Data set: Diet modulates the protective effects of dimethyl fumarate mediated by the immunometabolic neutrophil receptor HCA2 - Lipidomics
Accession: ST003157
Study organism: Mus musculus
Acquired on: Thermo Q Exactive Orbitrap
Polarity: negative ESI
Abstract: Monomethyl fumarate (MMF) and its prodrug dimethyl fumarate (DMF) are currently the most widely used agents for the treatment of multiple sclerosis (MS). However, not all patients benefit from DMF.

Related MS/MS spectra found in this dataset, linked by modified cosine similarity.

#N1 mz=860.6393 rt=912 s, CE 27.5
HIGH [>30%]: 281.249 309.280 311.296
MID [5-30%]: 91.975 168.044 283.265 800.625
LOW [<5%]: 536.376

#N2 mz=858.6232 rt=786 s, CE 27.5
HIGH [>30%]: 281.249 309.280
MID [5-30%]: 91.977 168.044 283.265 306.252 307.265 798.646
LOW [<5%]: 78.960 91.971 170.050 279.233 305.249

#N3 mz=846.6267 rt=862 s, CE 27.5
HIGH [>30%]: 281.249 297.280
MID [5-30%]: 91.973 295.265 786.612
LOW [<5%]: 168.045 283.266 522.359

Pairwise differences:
N1 - N3: 14.013 (+CH2)
N2 - N3: 11.997 (+C)

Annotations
N3: Fragments: 297.280 C19H37O2-, 281.249 C18H33O2-. Level 3: PC 18:1_19:0 | C45H88NO8P | [M+HCOO]-. Chain lengths come from the fragments; sn-positions and double-bond positions are open.
N1: Fragment formulas: 311.296 C20H39O2-, 309.280 C20H37O2-, 281.249 C18H33O2-. Fragments are those of a phosphatidylcholine. Mass fits PC 38:1, C46H90NO8P, as [M+HCOO]-. Sum composition; the individual chains are not resolved.
N2: Ion C47H89NO10P-, likely [M+HCOO]- of C46H88NO8P; structure open. Likely class: Glycerophospholipids.
